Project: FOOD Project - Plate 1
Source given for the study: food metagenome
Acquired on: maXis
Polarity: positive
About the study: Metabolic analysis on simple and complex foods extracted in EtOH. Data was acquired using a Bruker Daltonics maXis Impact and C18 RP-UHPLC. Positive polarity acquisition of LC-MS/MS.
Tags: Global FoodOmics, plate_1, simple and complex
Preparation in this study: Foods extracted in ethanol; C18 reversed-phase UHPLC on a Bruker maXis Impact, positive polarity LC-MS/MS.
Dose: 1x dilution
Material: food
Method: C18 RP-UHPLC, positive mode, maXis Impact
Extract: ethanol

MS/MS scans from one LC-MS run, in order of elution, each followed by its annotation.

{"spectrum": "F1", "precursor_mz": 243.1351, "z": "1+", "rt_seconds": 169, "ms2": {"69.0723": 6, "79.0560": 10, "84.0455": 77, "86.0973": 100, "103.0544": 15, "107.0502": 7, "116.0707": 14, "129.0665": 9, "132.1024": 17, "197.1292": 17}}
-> The ion is C11H19N2O4+. Likely class: Carboxylic acids and derivatives. Estimated probability 1.00.
Peak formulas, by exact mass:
- 84.0455 C4H6NO+
- 86.0973 C5H12N+
- 103.0544 C8H7+
- 107.0502 C7H7O+
- 116.0707 C5H10NO2+
- 129.0665 C5H9N2O2+
- 132.1024 C6H14NO2+
- 197.1292 C10H17N2O2+

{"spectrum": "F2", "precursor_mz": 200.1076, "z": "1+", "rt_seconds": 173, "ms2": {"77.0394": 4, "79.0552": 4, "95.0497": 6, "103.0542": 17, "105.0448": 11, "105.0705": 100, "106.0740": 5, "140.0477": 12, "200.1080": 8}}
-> The ion is C13H14NO+. Estimated probability 0.99.
Peak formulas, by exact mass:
- 77.0394 C6H5+
- 79.0552 C6H7+
- 95.0497 C6H7O+
- 103.0542 C8H7+
- 105.0705 C8H9+
- 200.1080 C13H14NO+ (precursor)

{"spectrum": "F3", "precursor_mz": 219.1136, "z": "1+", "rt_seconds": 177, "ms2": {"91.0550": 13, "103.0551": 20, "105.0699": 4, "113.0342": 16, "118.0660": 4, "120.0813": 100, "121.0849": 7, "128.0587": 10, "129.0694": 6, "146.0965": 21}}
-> C12H15N2O2+; most likely C12H14N2O2 as [M+H]+. No structure assigned. Likely class: Carboxylic acids and derivatives. Estimated probability 0.98.
Ranked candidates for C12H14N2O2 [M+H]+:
- 0.45 Cyclo(L-Phe-Ala), CC1NC(=O)C(Cc2ccccc2)NC1=O
- 0.55 something else
Peak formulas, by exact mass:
- 91.0550 C7H7+
- 103.0551 C8H7+
- 105.0699 C8H9+
- 113.0342 C4H5N2O2+
- 120.0813 C8H10N+
- 146.0965 C10H12N+

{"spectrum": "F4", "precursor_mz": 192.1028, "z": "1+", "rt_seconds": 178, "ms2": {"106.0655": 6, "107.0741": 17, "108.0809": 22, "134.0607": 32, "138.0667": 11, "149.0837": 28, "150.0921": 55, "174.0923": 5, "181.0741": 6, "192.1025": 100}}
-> The ion is C11H14NO2+. Likely class: Pyridines and derivatives. Estimated probability 1.00.
Peak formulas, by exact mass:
- 106.0655 C7H8N+
- 107.0741 C7H9N+•
- 108.0809 C7H10N+
- 134.0607 C8H8NO+
- 149.0837 C9H11NO+•
- 150.0921 C9H12NO+
- 174.0923 C11H12NO+
- 192.1025 C11H14NO2+ (precursor)

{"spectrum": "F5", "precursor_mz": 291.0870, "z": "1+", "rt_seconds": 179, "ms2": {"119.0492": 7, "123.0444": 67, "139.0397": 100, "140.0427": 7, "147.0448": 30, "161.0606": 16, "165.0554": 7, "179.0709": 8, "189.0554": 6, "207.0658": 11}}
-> epicatechin, C15H14O6, [M+H]+, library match (level 2). SMILES Oc1cc(O)c2c(c1)OC(c1ccc(O)c(O)c1)C(O)C2 Ambiguous: 3`,4,4`,5,7-Pentahydroxyflavan (Oc1cc(O)c2c(c1)OC(c1ccc(O)c(O)c1)CC2O) fits too. Class: Phenylpropanoids and polyketides > Flavonoids.
Peak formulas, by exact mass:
- 119.0492 C8H7O+
- 123.0444 C7H7O2+
- 139.0397 C7H7O3+
- 147.0448 C9H7O2+
- 161.0606 C10H9O2+
- 165.0554 C9H9O3+
- 179.0709 C10H11O3+
- 189.0554 C11H9O3+
- 207.0658 C11H11O4+

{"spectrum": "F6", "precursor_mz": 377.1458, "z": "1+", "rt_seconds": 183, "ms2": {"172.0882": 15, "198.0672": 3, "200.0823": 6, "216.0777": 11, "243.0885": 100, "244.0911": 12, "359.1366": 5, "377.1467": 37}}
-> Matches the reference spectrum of Riboflavin. Formula C17H20N4O6, ion [M+H]+, structure Cc1cc2nc3c(=O)[nH]c(=O)nc-3n(CC(O)C(O)C(O)CO)c2cc1C. Compound class: Organoheterocyclic compounds > Pteridines and derivatives.
Peak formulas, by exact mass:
- 172.0882 C10H10N3+
- 198.0672 C11H8N3O+
- 200.0823 C11H10N3O+
- 359.1366 C17H19N4O5+
- 377.1467 C17H21N4O6+ (precursor)

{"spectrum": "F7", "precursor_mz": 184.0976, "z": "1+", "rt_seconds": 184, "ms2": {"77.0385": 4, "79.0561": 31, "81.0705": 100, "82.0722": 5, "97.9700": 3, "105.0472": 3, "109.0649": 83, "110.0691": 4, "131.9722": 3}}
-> The ion is C9H14NO3+. Likely class: Carboxylic acids and derivatives. Estimated probability 1.00.
Peak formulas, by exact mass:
- 81.0705 C6H9+
- 109.0649 C7H9O+

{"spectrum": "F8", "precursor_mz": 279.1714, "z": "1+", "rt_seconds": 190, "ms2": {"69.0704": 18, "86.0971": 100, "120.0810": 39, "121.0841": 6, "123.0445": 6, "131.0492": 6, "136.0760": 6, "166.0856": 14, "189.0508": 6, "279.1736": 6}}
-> Tentative: H-Leu-Phe-OH (C15H22N2O3, [M+H]+), CC(C)CC(N)C(=O)NC(Cc1ccccc1)C(=O)O, or a close isomer. Compound class: Organic acids and derivatives > Carboxylic acids and derivatives.
Peak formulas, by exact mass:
- 69.0704 C5H9+
- 86.0971 C5H12N+
- 120.0810 C8H10N+
- 279.1736 C15H23N2O3+ (precursor)

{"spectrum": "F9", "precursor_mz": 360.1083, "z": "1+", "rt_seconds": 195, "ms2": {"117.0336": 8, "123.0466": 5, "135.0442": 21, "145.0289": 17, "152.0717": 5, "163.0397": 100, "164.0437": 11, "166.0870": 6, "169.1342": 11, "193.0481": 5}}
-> The ion is C18H18NO7+. Likely class: Carboxylic acids and derivatives. Estimated probability 1.00.
Peak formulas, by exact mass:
- 117.0336 C8H5O+
- 135.0442 C8H7O2+
- 145.0289 C9H5O2+
- 152.0717 C8H10NO2+
- 163.0397 C9H7O3+
- 166.0870 C9H12NO2+

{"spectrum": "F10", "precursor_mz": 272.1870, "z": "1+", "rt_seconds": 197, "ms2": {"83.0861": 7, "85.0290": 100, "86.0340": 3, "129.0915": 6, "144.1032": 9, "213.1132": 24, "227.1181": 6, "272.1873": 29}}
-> CAR 7:1, C14H25NO4, [M+H]+; acylcarnitine by its class-specific fragments.
Peak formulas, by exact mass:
- 83.0861 C6H11+
- 85.0290 C4H5O2+
- 129.0915 C7H13O2+
- 144.1032 C7H14NO2+
- 213.1132 C11H17O4+
- 272.1873 C14H26NO4+ (precursor)

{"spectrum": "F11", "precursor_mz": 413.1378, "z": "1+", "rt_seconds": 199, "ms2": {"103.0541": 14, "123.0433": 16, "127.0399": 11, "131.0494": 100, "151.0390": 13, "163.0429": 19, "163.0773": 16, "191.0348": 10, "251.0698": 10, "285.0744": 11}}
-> The ion is C18H25N2O7S+. Estimated probability 0.92.
Ranked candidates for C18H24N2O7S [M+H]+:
- 0.20 COc1cc(C=CCSCC(NC(=O)CCC(N)C(=O)O)C(=O)O)ccc1O
- 0.80 something else
Peak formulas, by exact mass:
- 103.0541 C8H7+
- 127.0399 C6H7O3+
- 131.0494 C9H7O+
- 151.0390 C8H7O3+
- 163.0429 C6H11O3S+
- 191.0348 C10H7O4+
- 251.0698 C8H15N2O5S+
- 285.0744 C11H13N2O7+

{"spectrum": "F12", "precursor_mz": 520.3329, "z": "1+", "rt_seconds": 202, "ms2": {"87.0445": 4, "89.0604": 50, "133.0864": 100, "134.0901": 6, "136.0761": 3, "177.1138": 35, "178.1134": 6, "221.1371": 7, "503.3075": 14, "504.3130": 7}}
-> [M+NH4]+ of C22H46O12. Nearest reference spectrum undecaethylene glycol, O(CCO)CCOCCOCCOCCOCCOCCOCCOCCOCCOCCO; the fit is partial, so an isomer is as likely. Compound class: Organooxygen compounds.
Peak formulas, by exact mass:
- 87.0445 C4H7O2+
- 89.0604 C4H9O2+
- 133.0864 C6H13O3+
- 177.1138 C8H17O4+
- 503.3075 C22H47O12+

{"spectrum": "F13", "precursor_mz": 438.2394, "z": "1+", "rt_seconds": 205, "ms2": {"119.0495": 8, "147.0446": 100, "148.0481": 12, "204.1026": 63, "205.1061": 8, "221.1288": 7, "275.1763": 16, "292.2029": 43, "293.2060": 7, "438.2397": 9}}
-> [M+H]+ of Dicoumaroyl Spermidine (C25H31N3O4); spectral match. O=C(C=Cc1ccc(O)cc1)NCCCCNCCCNC(=O)C=Cc1ccc(O)cc1. (Benzenoids > Benzene and substituted derivatives).
Peak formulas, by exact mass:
- 119.0495 C8H7O+ from *C=Cc1ccc(O)cc1
- 147.0446 C9H7O2+ coumaroyl acylium
- 204.1026 C12H14NO2+ from *CCCNC(=O)C=Cc1ccc(O)cc1
- 221.1288 C12H17N2O2+ from *NCCCNC(=O)C=Cc1ccc(O)cc1
- 275.1763 C16H23N2O2+
- 292.2029 C16H26N3O2+
- 438.2397 C25H32N3O4+ (precursor)

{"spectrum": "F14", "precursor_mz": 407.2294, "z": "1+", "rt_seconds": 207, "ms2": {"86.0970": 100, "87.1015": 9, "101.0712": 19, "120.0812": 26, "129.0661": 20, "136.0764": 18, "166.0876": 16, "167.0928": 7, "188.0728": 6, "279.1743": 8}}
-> C20H31N4O5+; most likely C20H30N4O5 as [M+H]+. No structure assigned. Likely class: Polypeptides. Estimated probability 0.94.
Ranked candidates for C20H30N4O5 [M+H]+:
- 0.20 CC(C)CC(NC(=O)C(C)NC(=O)CN)C(=O)NC(Cc1ccccc1)C(=O)O (in silico)
- 0.80 something else
Peak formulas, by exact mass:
- 86.0970 C5H12N+
- 101.0712 C4H9N2O+
- 120.0812 C8H10N+
- 129.0661 C5H9N2O2+
- 136.0764 C8H10NO+
- 166.0876 C9H12NO2+

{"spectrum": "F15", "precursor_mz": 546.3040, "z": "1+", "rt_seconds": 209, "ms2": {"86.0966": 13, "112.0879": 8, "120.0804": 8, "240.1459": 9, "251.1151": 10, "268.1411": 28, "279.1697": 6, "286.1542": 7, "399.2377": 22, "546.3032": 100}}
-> C26H40N7O6+; most likely C26H39N7O6 as [M+H]+. No structure assigned. Likely class: Polypeptides. Estimated probability 0.96.
Ranked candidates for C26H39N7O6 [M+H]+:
- 0.09 CC(C)CC(NC(=O)C(CCCNC(=N)N)NC(=O)C1CCC(=O)N1)C(=O)NC(Cc1ccccc1)C(=O)O (in silico)
- 0.08 CCC(C)C(NC(=O)C(CCCNC(=N)N)NC(=O)C1CCC(=O)N1)C(=O)NC(Cc1ccccc1)C(=O)O (in silico)
- 0.83 something else
Peak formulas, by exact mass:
- 86.0966 C5H12N+
- 112.0879 C5H10N3+
- 120.0804 C8H10N+
- 251.1151 C11H15N4O3+
- 268.1411 C11H18N5O3+
- 399.2377 C17H31N6O5+
- 546.3032 C26H40N7O6+ (precursor)

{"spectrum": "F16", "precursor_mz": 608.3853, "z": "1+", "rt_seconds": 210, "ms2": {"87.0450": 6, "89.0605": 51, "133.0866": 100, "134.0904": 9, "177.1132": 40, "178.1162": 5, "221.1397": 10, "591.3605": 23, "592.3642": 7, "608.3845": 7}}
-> Level 3: C26H54O14 | [M+NH4]+ | HO-PEG13-OH or isomer | OCCOCCOCCOCCOCCOCCOCCOCCOCCOCCOCCOCCOCCO.
Peak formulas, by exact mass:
- 87.0450 C4H7O2+
- 89.0605 C4H9O2+
- 133.0866 C6H13O3+
- 177.1132 C8H17O4+
- 221.1397 C10H21O5+
- 608.3845 C26H58NO14+ (precursor)

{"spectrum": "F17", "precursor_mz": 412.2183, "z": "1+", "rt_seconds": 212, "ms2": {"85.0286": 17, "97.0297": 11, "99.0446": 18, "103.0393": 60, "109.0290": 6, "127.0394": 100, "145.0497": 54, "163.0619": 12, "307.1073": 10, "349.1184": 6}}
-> C17H34NO10+; most likely C17H30O10 as [M+NH4]+. No structure assigned. Likely class: Saccharolipids. Estimated probability 0.97.
Ranked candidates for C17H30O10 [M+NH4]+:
- 0.24 CCCC(C)OC1OC(COC(=O)CC(C)(O)CC(=O)O)C(O)C(O)C1O
- 0.03 CC(C)CCOC1OC(COC(=O)CC(C)(O)CC(=O)O)C(O)C(O)C1O (in silico)
- 0.73 something else
Peak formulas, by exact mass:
- 85.0286 C4H5O2+
- 97.0297 C5H5O2+
- 99.0446 C5H7O2+
- 103.0393 C4H7O3+
- 109.0290 C6H5O2+
- 127.0394 C6H7O3+
- 145.0497 C6H9O4+
- 163.0619 C6H11O5+

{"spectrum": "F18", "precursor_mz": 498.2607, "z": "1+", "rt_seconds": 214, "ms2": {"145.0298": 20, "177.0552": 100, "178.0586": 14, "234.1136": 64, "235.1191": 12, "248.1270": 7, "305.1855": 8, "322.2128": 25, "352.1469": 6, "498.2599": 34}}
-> [M+H]+ of Di-feruloyl-spermidine (C27H35N3O6); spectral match. COc1cc(C=CC(=O)NCCCCNCCCNC(=O)C=Cc2ccc(O)c(OC)c2)ccc1O. Class: Phenols.
Peak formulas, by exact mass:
- 145.0298 C9H5O2+
- 177.0552 C10H9O3+ feruloyl acylium
- 234.1136 C13H16NO3+ from *CCCNC(=O)C=Cc1ccc(O)c(OC)c1
- 322.2128 C17H28N3O3+
- 498.2599 C27H36N3O6+ (precursor)

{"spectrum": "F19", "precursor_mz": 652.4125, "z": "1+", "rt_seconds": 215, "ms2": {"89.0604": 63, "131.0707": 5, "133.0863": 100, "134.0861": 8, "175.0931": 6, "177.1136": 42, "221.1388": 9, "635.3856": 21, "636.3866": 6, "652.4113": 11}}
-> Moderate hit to HO-PEG14-OH, OCCOCCOCCOCCOCCOCCOCCOCCOCCOCCOCCOCCOCCOCCO; C28H58O15 as [M+NH4]+. The formula is firmer than the structure.
Peak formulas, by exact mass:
- 89.0604 C4H9O2+
- 131.0707 C6H11O3+
- 133.0863 C6H13O3+
- 177.1136 C8H17O4+
- 221.1388 C10H21O5+
- 635.3856 C28H59O15+
- 652.4113 C28H62NO15+ (precursor)

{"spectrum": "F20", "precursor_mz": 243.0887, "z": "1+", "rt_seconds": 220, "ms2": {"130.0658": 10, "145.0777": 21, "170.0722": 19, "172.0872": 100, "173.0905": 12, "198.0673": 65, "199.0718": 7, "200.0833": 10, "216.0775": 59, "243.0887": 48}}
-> Level 2: lumichrome | C12H10N4O2 | [M+H]+ | Cc1cc2nc3[nH]c(=O)[nH]c(=O)c3nc2cc1C. Class: Pteridines and derivatives.
Peak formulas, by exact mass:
- 130.0658 C9H8N+
- 145.0777 C9H9N2+
- 170.0722 C10H8N3+
- 172.0872 C10H10N3+
- 198.0673 C11H8N3O+
- 200.0833 C11H10N3O+
- 216.0775 C11H10N3O2+
- 243.0887 C12H11N4O2+ (precursor)
